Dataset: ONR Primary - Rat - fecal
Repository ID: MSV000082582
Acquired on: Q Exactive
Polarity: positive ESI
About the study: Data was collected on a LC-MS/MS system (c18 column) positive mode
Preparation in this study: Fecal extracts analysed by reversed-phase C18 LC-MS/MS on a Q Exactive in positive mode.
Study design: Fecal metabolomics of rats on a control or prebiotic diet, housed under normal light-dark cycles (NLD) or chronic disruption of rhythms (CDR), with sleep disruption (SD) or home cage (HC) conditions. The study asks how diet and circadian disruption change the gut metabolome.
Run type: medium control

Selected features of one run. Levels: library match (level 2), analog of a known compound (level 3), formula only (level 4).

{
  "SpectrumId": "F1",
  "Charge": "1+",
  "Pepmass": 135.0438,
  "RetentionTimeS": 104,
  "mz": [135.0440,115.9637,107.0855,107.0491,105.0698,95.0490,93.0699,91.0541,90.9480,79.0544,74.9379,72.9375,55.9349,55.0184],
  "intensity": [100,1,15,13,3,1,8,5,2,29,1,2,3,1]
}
Ion formula C8H7O2+; adduct and structure open.
Peaks: 55.0184 C3H3O+ (C5H4O lost); 79.0544 C6H7+ (C2O2 lost); 91.0541 C7H7+ (CO2 lost); 107.0491 C7H7O+ (CO lost); 135.0440 precursor
Structure candidates, most likely first: Phthalide, O=C1OCc2ccccc21 as [M+H]+ 21%; Vanillin, COc1cc(C=O)ccc1O as [M+H-H2O]+ 6%; 6-Methylsalicylic acid, Cc1cccc(O)c1C(=O)O as [M+H-H2O]+ 4%; 3H-cyclopenta[c]pyran-1-one, O=C1OCC=C2C=CC=C12 as [M+H]+ 4%; Mandelic acid, O=C(O)C(O)c1ccccc1 as [M+H-H2O]+ 3%; not listed 62%

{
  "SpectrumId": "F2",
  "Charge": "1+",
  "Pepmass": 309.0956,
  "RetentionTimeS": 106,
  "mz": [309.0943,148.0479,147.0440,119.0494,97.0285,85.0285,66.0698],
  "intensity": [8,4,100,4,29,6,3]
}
Ion formula C15H17O7+; adduct and structure open.
Peaks: 85.0285 C4H5O2+; 97.0285 C5H5O2+; 119.0494 C8H7O+; 147.0440 C9H7O2+; 309.0943 precursor

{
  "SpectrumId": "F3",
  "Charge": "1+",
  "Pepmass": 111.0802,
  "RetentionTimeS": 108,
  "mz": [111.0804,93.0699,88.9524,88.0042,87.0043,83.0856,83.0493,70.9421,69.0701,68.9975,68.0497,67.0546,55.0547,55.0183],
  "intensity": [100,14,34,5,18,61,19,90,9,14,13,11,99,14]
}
Ion formula C7H11O+; adduct and structure open.
Peaks: 55.0183 C3H3O+ (C4H8 lost); 55.0547 C4H7+ (C3H4O lost); 67.0546 C5H7+ (C2H4O lost); 69.0701 C5H9+ (C2H2O lost); 83.0493 C5H7O+ (C2H4 lost); 83.0856 C6H11+ (CO lost); 93.0699 C7H9+ (H2O lost); 111.0804 precursor

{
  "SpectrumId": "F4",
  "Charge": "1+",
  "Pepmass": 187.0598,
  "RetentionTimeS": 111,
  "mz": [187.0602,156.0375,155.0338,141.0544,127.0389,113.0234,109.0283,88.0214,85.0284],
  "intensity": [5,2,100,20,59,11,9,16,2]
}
Likely formula C8H10O5 ([M+H]+, ion C8H11O5+).
Peaks: 109.0283 C6H5O2+ (C2H6O3 lost); 113.0234 C5H5O3+ (C3H6O2 lost); 127.0389 C6H7O3+ (C2H4O2 lost); 141.0544 C7H9O3+ (CH2O2 lost); 155.0338 C7H7O4+ (CH4O lost); 187.0602 precursor
Structure candidates for C8H10O5 [M+H]+, most likely first: 5,6-dimethoxybenzene-1,2,4-triol, COc1c(O)cc(O)c(O)c1OC 8%; 3,6-dimethoxybenzene-1,2,4-triol, COc1cc(O)c(OC)c(O)c1O (in silico) 7%; 2,4-dimethoxybenzene-1,3,5-triol, COc1c(O)cc(O)c(OC)c1O 4%; 4R-Talactone B, COC(=O)CC1=C(O)C(=O)OC1C 4%; not listed 77%

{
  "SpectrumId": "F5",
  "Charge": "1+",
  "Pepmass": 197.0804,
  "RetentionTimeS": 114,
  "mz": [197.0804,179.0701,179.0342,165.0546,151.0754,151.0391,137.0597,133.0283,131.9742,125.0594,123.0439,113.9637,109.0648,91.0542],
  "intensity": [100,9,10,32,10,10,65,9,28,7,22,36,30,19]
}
Ion formula C10H13O4+; adduct and structure open.
Peaks: 91.0542 C7H7+; 109.0648 C7H9O+ (C3H4O3 lost); 123.0439 C7H7O2+ (C3H6O2 lost); 125.0594 C7H9O2+ (C3H4O2 lost); 133.0283 C8H5O2+ (C2H8O2 lost); 137.0597 C8H9O2+ (C2H4O2 lost); 151.0391 C8H7O3+ (C2H6O lost); 151.0754 C9H11O2+ (CH2O2 lost); 165.0546 C9H9O3+ (CH4O lost); 179.0701 C10H11O3+ (H2O lost); 197.0804 precursor

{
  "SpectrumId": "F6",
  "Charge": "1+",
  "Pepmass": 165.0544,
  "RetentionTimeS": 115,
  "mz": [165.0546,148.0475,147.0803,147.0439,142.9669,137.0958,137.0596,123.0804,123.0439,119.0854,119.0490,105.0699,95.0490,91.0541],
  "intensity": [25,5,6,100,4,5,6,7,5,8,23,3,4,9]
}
Ion formula C9H9O3+; adduct and structure open. Class: Cinnamic acids and derivatives. May be an in-source fragment of F5.
Peaks: 91.0541 C7H7+ (C2H2O3 lost); 95.0490 C6H7O+ (C3H2O2 lost); 119.0490 C8H7O+ (CH2O2 lost); 123.0439 C7H7O2+ (C2H2O lost); 137.0596 C8H9O2+ (CO lost); 147.0439 C9H7O2+ (H2O lost); 165.0546 precursor

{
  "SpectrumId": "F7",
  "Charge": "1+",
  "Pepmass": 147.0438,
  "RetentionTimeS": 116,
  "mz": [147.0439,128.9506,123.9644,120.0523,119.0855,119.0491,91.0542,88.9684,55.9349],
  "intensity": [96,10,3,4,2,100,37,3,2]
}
Ion formula C9H7O2+; adduct and structure open.
Peaks: 91.0542 C7H7+ (C2O2 lost); 119.0491 C8H7O+ (CO lost); 147.0439 precursor

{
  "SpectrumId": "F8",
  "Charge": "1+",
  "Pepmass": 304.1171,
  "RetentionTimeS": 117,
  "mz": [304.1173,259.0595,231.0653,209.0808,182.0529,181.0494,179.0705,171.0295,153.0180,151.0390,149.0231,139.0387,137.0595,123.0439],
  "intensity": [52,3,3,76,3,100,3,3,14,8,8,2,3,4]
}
Formula C16H17NO5 ([M+H]+), rings plus double bonds: 9. No structure assigned.
Peaks: 123.0439 C7H7O2+; 149.0231 C8H5O3+; 151.0390 C8H7O3+; 153.0180 C7H5O4+; 181.0494 C9H9O4+; 209.0808 C11H13O4+ (C5H5NO lost); 304.1173 precursor

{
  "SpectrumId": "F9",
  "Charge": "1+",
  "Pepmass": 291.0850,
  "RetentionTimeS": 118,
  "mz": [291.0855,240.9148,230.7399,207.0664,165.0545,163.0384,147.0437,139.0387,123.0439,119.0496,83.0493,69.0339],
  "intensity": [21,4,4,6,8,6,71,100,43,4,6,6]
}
epicatechin, C15H14O6, [M+H]+, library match (level 2). SMILES Oc1cc(O)c2c(c1)OC(c1ccc(O)c(O)c1)C(O)C2 Ambiguous: 3`,4,4`,5,7-Pentahydroxyflavan (Oc1cc(O)c2c(c1)OC(c1ccc(O)c(O)c1)CC2O) fits too. Class: Flavonoids.
Peaks: 119.0496 C8H7O+; 123.0439 C7H7O2+; 139.0387 C7H7O3+; 147.0437 C9H7O2+; 163.0384 C9H7O3+; 165.0545 C9H9O3+; 291.0855 precursor

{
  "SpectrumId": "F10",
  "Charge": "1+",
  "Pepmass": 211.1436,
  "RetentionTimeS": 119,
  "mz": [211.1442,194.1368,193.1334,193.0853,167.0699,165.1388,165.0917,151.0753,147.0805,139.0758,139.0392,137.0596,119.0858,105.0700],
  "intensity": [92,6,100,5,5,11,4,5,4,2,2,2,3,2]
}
Likely formula C11H18N2O2 ([M+H]+, ion C11H19N2O2+).
Peaks: 147.0805 C10H11O+ (CH8N2O lost); 151.0753 C9H11O2+ (C2H8N2 lost); 165.0917 C10H13O2+ (CH6N2 lost); 165.1388 C10H17N2+ (CH2O2 lost); 193.1334 C11H17N2O+ (H2O lost); 211.1442 precursor
Structure candidates for C11H18N2O2 [M+H]+, most likely first: 8-(1H-imidazol-5-yl)octanoic acid, O=C(O)CCCCCCCc1cnc[nH]1 49%; not listed 51%

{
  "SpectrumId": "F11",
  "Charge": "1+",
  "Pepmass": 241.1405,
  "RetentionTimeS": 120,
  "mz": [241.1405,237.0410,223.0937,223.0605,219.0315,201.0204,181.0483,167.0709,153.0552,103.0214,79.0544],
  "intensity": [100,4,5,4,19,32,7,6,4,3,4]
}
Unknown.

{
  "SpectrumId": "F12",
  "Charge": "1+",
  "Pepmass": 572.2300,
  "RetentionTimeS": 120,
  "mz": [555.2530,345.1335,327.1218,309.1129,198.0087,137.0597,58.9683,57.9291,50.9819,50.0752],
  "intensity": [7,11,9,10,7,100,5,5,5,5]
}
No confident match or formula.

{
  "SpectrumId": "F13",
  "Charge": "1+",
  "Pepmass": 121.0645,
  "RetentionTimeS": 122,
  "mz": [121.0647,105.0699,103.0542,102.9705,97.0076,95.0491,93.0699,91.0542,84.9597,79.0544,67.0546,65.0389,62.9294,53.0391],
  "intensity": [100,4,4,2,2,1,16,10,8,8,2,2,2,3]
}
Ion formula C8H9O+; adduct and structure open.
Peaks: 53.0391 C4H5+ (C4H4O lost); 65.0389 C5H5+ (C3H4O lost); 67.0546 C5H7+ (C3H2O lost); 79.0544 C6H7+ (C2H2O lost); 91.0542 C7H7+ (CH2O lost); 93.0699 C7H9+ (CO lost); 95.0491 C6H7O+ (C2H2 lost); 103.0542 C8H7+ (H2O lost); 121.0647 precursor

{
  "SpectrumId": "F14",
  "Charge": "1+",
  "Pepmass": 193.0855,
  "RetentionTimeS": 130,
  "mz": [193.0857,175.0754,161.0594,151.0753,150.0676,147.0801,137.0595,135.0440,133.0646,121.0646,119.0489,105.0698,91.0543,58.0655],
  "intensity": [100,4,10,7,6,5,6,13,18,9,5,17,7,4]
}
Ion formula C11H13O3+; adduct and structure open.
Peaks: 91.0543 C7H7+; 105.0698 C8H9+ (C3H4O3 lost); 119.0489 C8H7O+ (C3H6O2 lost); 121.0646 C8H9O+ (C3H4O2 lost); 133.0646 C9H9O+ (C2H4O2 lost); 135.0440 C8H7O2+ (C3H6O lost); 137.0595 C8H9O2+ (C3H4O lost); 147.0801 C10H11O+ (CH2O2 lost); 150.0676 C9H10O2+•; 151.0753 C9H11O2+ (C2H2O lost); 161.0594 C10H9O2+ (CH4O lost); 175.0754 C11H11O2+ (H2O lost); 193.0857 precursor

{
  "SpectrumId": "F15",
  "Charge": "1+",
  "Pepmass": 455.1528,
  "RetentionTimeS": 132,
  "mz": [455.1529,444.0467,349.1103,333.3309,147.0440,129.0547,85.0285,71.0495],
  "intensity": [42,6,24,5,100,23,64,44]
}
Ion formula C21H27O11+; adduct and structure open.
Peaks: 71.0495 C4H7O+; 85.0285 C4H5O2+; 129.0547 C6H9O3+; 147.0440 C9H7O2+; 455.1529 precursor
Structure candidates for C21H28O12 [M+H-H2O]+, most likely first: CC1OC(OCC2OC(OC(=O)C=Cc3ccc(O)cc3)C(O)C(O)C2O)C(O)C(O)C1O 13%; not listed 87%

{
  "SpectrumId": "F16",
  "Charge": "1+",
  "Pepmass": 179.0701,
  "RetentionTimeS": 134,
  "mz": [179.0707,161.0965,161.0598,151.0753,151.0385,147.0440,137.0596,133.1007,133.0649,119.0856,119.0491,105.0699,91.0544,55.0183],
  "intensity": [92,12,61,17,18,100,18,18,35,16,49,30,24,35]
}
Neutral formula C10H10O3 ([M+H]+); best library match Coniferyl aldehyde, SMILES COc1cc(C=CC=O)ccc1O. Class: Benzenoids / Phenols.
Peaks: 55.0183 C3H3O+; 91.0544 C7H7+ benzyl/tropylium; 105.0699 C8H9+ (C2H2O3 lost); 119.0491 C8H7O+ (C2H4O2 lost); 133.0649 C9H9O+ (CH2O2 lost); 137.0596 C8H9O2+ (C2H2O lost); 147.0440 C9H7O2+ coumaroyl acylium; 151.0385 C8H7O3+ (C2H4 lost); 151.0753 C9H11O2+ (CO lost); 161.0598 C10H9O2+ (H2O lost); 179.0707 precursor

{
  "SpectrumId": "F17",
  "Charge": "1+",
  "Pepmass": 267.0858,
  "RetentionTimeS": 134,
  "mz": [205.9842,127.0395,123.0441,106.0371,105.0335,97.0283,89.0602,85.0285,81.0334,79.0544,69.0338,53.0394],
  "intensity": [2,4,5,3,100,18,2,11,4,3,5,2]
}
Ion formula C13H15O6+; adduct and structure open. Class: Benzene and substituted derivatives.
Peaks: 69.0338 C4H5O+; 85.0285 C4H5O2+; 97.0283 C5H5O2+; 105.0335 C7H5O+; 123.0441 C7H7O2+

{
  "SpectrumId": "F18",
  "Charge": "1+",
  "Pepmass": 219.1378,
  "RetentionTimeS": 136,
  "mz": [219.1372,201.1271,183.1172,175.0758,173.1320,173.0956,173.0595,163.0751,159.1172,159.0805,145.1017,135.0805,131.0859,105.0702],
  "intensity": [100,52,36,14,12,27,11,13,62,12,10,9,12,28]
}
Ion formula C14H19O2+; adduct and structure open.
Peaks: 105.0702 C8H9+; 131.0859 C10H11+ (C4H8O2 lost); 135.0805 C9H11O+ (C5H8O lost); 145.1017 C11H13+ (C3H6O2 lost); 159.0805 C11H11O+ (C3H8O lost); 159.1172 C12H15+ (C2H4O2 lost); 163.0751 C10H11O2+ (C4H8 lost); 173.0956 C12H13O+ (C2H6O lost); 173.1320 C13H17+ (CH2O2 lost); 175.0758 C11H11O2+ (C3H8 lost); 183.1172 C14H15+ (2 H2O lost); 201.1271 C14H17O+ (H2O lost); 219.1372 precursor

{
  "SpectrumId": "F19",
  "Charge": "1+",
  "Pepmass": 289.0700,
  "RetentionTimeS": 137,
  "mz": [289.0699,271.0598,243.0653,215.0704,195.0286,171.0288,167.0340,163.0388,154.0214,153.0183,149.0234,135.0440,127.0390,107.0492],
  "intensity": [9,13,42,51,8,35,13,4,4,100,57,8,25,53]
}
Neutral formula C15H12O6 ([M+H]+); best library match Dihydrokaempferol, SMILES O=C1c2c(O)cc(O)cc2OC(c2ccc(O)cc2)C1O. Class: Phenylpropanoids and polyketides / Flavonoids.
Peaks: 107.0492 C7H7O+; 127.0390 C6H7O3+; 135.0440 C8H7O2+; 149.0234 C8H5O3+; 153.0183 C7H5O4+; 163.0388 C9H7O3+; 167.0340 C8H7O4+; 195.0286 C9H7O5+ (*C1Oc2cc(O)cc(O)c2C(=O)C1O); 215.0704 C13H11O3+ (C2H2O3 lost); 243.0653 C14H11O4+ (CH2O2 lost); 271.0598 C15H11O5+ (H2O lost); 289.0699 precursor

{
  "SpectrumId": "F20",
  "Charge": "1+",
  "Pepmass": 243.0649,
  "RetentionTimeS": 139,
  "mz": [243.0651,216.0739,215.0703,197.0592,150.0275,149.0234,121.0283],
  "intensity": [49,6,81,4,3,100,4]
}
Ion formula C14H11O4+; adduct and structure open.
Peaks: 121.0283 C7H5O2+; 149.0234 C8H5O3+ (C6H6O lost); 197.0592 C13H9O2+ (CH2O2 lost); 215.0703 C13H11O3+ (CO lost); 243.0651 precursor

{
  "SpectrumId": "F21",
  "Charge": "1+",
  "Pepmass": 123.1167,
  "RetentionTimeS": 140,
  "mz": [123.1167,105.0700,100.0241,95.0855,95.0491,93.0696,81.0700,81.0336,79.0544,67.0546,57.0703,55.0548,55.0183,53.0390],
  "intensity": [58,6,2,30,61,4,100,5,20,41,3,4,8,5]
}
Ion formula C9H15+; adduct and structure open.
Peaks: 53.0390 C4H5+ (C5H10 lost); 67.0546 C5H7+ (C4H8 lost); 79.0544 C6H7+ (C3H8 lost); 81.0700 C6H9+ (C3H6 lost); 95.0855 C7H11+ (C2H4 lost); 123.1167 precursor

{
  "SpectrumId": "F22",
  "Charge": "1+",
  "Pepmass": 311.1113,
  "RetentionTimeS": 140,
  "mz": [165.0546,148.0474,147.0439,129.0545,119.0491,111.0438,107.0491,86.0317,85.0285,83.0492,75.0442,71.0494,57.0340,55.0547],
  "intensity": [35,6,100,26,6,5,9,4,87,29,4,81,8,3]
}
Ion formula probably C15H19O7+.
Peaks: 57.0340 C3H5O+; 71.0494 C4H7O+; 75.0442 C3H7O2+; 83.0492 C5H7O+; 85.0285 C4H5O2+; 107.0491 C7H7O+; 111.0438 C6H7O2+; 119.0491 C8H7O+; 129.0545 C6H9O3+; 147.0439 C9H7O2+; 165.0546 C9H9O3+

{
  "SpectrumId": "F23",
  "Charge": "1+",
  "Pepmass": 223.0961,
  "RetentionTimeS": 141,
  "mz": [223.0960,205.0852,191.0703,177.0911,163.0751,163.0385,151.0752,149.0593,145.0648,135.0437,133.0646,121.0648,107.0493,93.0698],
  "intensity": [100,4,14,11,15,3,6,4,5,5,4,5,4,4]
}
Likely formula C12H14O4 ([M+H]+, ion C12H15O4+).
Peaks: 93.0698 C7H9+; 107.0493 C7H7O+; 121.0648 C8H9O+; 133.0646 C9H9O+ (C3H6O3 lost); 135.0437 C8H7O2+ (C4H8O2 lost); 145.0648 C10H9O+ (C2H6O3 lost); 149.0593 C9H9O2+ (C3H6O2 lost); 151.0752 C9H11O2+ (C3H4O2 lost); 163.0385 C9H7O3+ (C3H8O lost); 163.0751 C10H11O2+ (C2H4O2 lost); 177.0911 C11H13O2+ (CH2O2 lost); 191.0703 C11H11O3+ (CH4O lost); 205.0852 C12H13O3+ (H2O lost); 223.0960 precursor

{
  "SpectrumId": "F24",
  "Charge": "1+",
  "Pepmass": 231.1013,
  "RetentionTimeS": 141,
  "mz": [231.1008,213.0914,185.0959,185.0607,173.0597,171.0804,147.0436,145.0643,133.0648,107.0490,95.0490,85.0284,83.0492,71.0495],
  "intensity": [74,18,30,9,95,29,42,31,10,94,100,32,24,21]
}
Ion formula C14H15O3+; adduct and structure open.
Peaks: 71.0495 C4H7O+; 83.0492 C5H7O+; 85.0284 C4H5O2+; 95.0490 C6H7O+; 107.0490 C7H7O+; 133.0648 C9H9O+ (C5H6O2 lost); 145.0643 C10H9O+ (C4H6O2 lost); 147.0436 C9H7O2+ (C5H8O lost); 171.0804 C12H11O+ (C2H4O2 lost); 173.0597 C11H9O2+ (C3H6O lost); 185.0959 C13H13O+ (CH2O2 lost); 213.0914 C14H13O2+ (H2O lost); 231.1008 precursor

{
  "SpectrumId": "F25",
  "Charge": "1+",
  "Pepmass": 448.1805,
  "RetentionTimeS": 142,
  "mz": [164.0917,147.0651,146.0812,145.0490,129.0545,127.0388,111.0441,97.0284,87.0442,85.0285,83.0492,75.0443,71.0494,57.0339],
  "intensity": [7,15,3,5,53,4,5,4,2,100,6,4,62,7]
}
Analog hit: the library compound | COC(=O)c1ccccc1OC1OC(CO)C(O)C(O)C1OC1OC(C)C(O)C(O)C1O | [M+NH4]+ | delta -30.0106 | -CH2O. Likely C19H26O11, observed as [M+NH4]+. The formula is firmer than the structure.
Peaks: 57.0339 C3H5O+; 71.0494 C4H7O+; 75.0443 C3H7O2+; 83.0492 C5H7O+; 85.0285 C4H5O2+; 87.0442 C4H7O2+; 97.0284 C5H5O2+; 111.0441 C6H7O2+; 127.0388 C6H7O3+; 129.0545 C6H9O3+; 145.0490 C6H9O4+; 147.0651 C6H11O4+; 164.0917 C6H14NO4+

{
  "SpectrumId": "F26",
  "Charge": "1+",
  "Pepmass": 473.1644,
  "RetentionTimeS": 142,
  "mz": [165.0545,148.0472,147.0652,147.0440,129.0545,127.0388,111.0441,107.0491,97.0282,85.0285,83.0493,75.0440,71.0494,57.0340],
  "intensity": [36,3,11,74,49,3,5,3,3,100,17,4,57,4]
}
Ion formula C21H29O12+; adduct and structure open.
Peaks: 57.0340 C3H5O+; 71.0494 C4H7O+; 83.0493 C5H7O+; 85.0285 C4H5O2+; 111.0441 C6H7O2+; 129.0545 C6H9O3+; 147.0440 C9H7O2+; 147.0652 C6H11O4+; 165.0545 C9H9O3+

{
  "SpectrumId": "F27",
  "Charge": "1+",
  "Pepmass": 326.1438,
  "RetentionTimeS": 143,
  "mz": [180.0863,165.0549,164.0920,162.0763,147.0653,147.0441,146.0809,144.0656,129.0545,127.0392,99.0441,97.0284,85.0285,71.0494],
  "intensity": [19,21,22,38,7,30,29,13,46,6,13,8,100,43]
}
Ion formula C12H24NO9+; adduct and structure open.
Peaks: 71.0494 C4H7O+; 85.0285 C4H5O2+; 97.0284 C5H5O2+; 99.0441 C5H7O2+; 127.0392 C6H7O3+; 129.0545 C6H9O3+; 144.0656 C6H10NO3+; 146.0809 C6H12NO3+; 147.0441 C9H7O2+; 147.0653 C6H11O4+; 162.0763 C6H12NO4+; 164.0920 C6H14NO4+; 165.0549 C9H9O3+; 180.0863 C6H14NO5+

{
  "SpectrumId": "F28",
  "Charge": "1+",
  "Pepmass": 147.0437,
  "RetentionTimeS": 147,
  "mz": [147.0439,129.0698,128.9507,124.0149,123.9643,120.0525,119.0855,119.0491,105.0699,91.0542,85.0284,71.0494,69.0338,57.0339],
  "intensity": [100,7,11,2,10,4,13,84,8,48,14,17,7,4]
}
Ion formula C9H7O2+; adduct and structure open.
Peaks: 91.0542 C7H7+ (C2O2 lost); 119.0491 C8H7O+ (CO lost); 147.0439 precursor

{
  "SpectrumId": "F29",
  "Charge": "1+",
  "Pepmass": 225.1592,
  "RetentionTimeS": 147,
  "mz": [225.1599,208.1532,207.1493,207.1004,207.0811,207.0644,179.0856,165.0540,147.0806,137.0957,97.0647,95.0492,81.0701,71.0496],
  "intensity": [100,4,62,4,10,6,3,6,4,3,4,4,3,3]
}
Ion formula C12H21N2O2+; adduct and structure open.
Peaks: 71.0496 C4H7O+; 81.0701 C6H9+; 95.0492 C6H7O+; 97.0647 C6H9O+; 137.0957 C9H13O+ (C3H8N2O lost); 147.0806 C10H11O+ (C2H10N2O lost); 207.1493 C12H19N2O+ (H2O lost); 225.1599 precursor

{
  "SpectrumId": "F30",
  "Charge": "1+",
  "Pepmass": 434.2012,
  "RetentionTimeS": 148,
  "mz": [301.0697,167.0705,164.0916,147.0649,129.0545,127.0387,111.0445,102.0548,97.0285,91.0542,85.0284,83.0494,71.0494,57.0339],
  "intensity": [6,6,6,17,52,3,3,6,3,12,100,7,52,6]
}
Ion formula C19H32NO10+; adduct and structure open. Class: Organooxygen compounds.
Peaks: 57.0339 C3H5O+; 71.0494 C4H7O+; 83.0494 C5H7O+; 85.0284 C4H5O2+; 91.0542 C7H7+; 129.0545 C6H9O3+; 147.0649 C6H11O4+; 164.0916 C6H14NO4+; 167.0705 C9H11O3+
